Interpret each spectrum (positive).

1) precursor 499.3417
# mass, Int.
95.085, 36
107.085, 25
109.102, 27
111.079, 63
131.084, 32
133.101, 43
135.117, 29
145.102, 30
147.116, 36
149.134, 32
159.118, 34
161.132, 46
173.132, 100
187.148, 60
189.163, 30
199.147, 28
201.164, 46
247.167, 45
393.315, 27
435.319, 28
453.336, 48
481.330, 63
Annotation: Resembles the [M+H-H2O]+ spectrum of Asiatic Acid (CC1CCC2(C(=O)O)CCC3(C)C(=CCC4C5(C)CC(O)C(O)C(C)(CO)C5CCC43C)C2C1C, m/z 471.3469); the precursor differs by +CO. That gives C31H47O5+. The scaffold is a hypothesis. It comes off at 241 s.
Fragment ions: 481.330: C31H45O4+ (loss of H2O) | 453.336: C30H45O3+ (loss of CH2O2) | 247.167: C16H23O2+ | 201.164: C15H21+ | 199.147: C15H19+ | 189.163: C14H21+ | 187.148: C14H19+ | 173.132: C13H17+ | 161.132: C12H17+ | 147.116: C11H15+ | 135.117: C10H15+ | 133.101: C10H13+ | 131.084: C10H11+ | 107.085: C8H11+ | 95.085: C7H11+

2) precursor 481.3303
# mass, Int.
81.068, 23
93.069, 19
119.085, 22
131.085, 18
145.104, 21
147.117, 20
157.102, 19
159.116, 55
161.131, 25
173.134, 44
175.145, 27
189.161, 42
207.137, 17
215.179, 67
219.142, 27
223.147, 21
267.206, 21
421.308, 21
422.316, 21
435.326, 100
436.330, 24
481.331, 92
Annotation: Composition C31H45O4+; not identified further. It comes off at 241 s.
Fragment ions: 481.331: C31H45O4+ precursor | 435.326: C30H43O2+ (loss of CH2O2) | 422.316: C29H42O2+• | 421.308: C29H41O2+ (loss of C2H4O2) | 223.147: C17H19+ | 215.179: C16H23+ | 207.137: C13H19O2+ | 161.131: C12H17+ | 159.116: C12H15+ | 147.117: C11H15+ | 131.085: C10H11+ | 119.085: C9H11+ | 93.069: C7H9+

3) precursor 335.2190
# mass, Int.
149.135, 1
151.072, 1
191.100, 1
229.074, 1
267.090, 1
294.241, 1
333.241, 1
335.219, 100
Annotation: No confident match or formula. It comes off at 244 s.

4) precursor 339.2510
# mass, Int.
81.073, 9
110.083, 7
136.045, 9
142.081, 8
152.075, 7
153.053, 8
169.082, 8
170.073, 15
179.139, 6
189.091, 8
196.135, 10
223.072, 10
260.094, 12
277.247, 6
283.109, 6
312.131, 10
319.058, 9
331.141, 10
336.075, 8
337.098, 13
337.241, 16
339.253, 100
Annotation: No annotation. It comes off at 258 s.

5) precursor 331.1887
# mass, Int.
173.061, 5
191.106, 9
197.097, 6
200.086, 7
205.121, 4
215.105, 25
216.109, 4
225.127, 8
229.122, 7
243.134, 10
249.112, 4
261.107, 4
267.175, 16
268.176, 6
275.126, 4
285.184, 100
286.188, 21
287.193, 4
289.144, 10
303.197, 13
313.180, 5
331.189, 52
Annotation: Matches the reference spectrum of carnosol. Formula C20H26O4, ion [M+H]+, structure CC(C)c1cc2c(c(O)c1O)C13CCCC(C)(C)C1CC2OC3=O. Belongs to Prenol lipids. It comes off at 259 s.
Fragment ions: 331.189: C20H27O4+ precursor | 313.180: C20H25O3+ (loss of H2O) | 289.144: C17H21O4+ (loss of C3H6) | 285.184: C19H25O2+ (loss of CH2O2) | 275.126: C16H19O4+ (loss of C4H8) | 249.112: C14H17O4+ (loss of C6H10) | 229.122: C15H17O2+ (loss of C5H10O2) | 225.127: C16H17O+ (loss of C4H10O3) | 215.105: C14H15O2+ (loss of C6H12O2) | 205.121: C13H17O2+ (loss of C7H10O2) | 191.106: C12H15O2+ (loss of C8H12O2)

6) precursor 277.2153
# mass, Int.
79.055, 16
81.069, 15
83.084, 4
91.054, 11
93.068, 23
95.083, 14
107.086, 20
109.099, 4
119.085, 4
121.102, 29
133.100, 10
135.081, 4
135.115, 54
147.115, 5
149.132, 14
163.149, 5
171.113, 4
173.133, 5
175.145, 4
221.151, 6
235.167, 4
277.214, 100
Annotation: Composition C18H29O2+; not identified further. It comes off at 265 s.
Fragment ions: 277.214: C18H29O2+ precursor | 235.167: C15H23O2+ (loss of C3H6) | 221.151: C14H21O2+ (loss of C4H8) | 149.132: C11H17+ (loss of C7H12O2) | 135.115: C10H15+ (loss of C8H14O2) | 135.081: C9H11O+ (loss of C9H18O) | 133.100: C10H13+ (loss of C8H16O2) | 119.085: C9H11+ (loss of C9H18O2) | 107.086: C8H11+ (loss of C10H18O2) | 91.054: C7H7+ (loss of C11H22O2) | 81.069: C6H9+ (loss of C12H20O2)

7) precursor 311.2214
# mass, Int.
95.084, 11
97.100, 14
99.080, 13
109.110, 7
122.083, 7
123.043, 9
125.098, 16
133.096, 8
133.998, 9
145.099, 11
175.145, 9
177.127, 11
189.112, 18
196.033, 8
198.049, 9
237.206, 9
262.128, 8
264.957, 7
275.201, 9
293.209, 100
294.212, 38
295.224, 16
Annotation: C18H31O4+; most likely C18H30O4 as [M+H]+. No structure assigned. It comes off at 267 s.
Fragment ions: 293.209: C18H29O3+ (loss of H2O) | 275.201: C18H27O2+ (loss of 2 H2O) | 189.112: C9H17O4+ (loss of C9H14) | 177.127: C12H17O+ (loss of C6H14O3) | 123.043: C7H7O2+ (loss of C11H24O2) | 99.080: C6H11O+ | 97.100: C7H13+ | 95.084: C7H11+

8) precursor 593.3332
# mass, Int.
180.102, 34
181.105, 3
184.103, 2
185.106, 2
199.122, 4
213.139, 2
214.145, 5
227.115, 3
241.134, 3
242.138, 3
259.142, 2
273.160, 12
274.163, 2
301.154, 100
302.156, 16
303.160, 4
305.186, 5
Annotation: Composition C33H45N4O6+; not identified further. Likely class: Tetrapyrroles and derivatives. It comes off at 291 s.
Fragment ions: 305.186: C17H25N2O3+ | 301.154: C17H21N2O3+ | 273.160: C16H21N2O2+ | 180.102: C10H14NO2+

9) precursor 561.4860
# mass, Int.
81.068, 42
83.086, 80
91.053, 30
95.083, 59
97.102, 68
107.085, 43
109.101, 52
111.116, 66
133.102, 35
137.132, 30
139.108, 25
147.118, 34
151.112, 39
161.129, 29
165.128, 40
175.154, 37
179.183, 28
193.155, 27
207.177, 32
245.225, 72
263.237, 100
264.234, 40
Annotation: Composition C36H65O4+; not identified further. Likely class: Fatty Acyls. It comes off at 388 s.
Fragment ions: 263.237: C18H31O+ | 245.225: C18H29+ | 151.112: C10H15O+ | 137.132: C10H17+ | 133.102: C10H13+ | 111.116: C8H15+ | 109.101: C8H13+ | 107.085: C8H11+ | 97.102: C7H13+ | 91.053: C7H7+ | 83.086: C6H11+

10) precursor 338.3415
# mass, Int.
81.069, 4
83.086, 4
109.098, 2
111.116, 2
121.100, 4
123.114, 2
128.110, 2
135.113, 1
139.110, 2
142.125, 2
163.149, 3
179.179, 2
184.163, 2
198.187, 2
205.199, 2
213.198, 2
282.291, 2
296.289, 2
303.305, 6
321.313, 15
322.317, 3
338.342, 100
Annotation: Composition C22H44NO+; not identified further. It comes off at 470 s.
Fragment ions: 338.342: C22H44NO+ precursor | 321.313: C22H41O+ (loss of NH3) | 303.305: C22H39+ (loss of H2O + NH3) | 179.179: C13H23+ (loss of C9H21NO) | 139.110: C9H15O+ (loss of C13H29N) | 121.100: C9H13+ | 111.116: C8H15+ | 81.069: C6H9+

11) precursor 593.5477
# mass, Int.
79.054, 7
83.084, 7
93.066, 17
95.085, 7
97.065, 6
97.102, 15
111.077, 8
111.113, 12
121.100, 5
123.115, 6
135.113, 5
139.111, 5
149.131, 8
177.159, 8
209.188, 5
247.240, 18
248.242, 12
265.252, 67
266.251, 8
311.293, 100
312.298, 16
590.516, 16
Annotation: Composition C38H73O4+; not identified further. Likely class: Fatty Acyls. It comes off at 577 s.
Fragment ions: 311.293: C20H39O2+ | 265.252: C18H33O+ | 247.240: C18H31+ | 209.188: C14H25O+ | 149.131: C11H17+ | 139.111: C9H15O+ | 121.100: C9H13+ | 97.102: C7H13+ | 97.065: C6H9O+ | 95.085: C7H11+ | 83.084: C6H11+ | 79.054: C6H7+

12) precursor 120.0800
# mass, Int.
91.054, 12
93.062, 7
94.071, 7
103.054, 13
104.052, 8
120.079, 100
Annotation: Composition C8H10N+; not identified further. It comes off at 590 s.
Fragment ions: 120.079: C8H10N+ precursor | 103.054: C8H7+ (loss of NH3) | 91.054: C7H7+ (loss of CH3N)

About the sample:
Species: Homo sapiens
Mass spectrometer: maXis
This injection: method: reverse phase C18, ESI positive, maXis II; extract: methanol-water (1:1); clinical group: healthy; material: feces
Dataset: twin study
MassIVE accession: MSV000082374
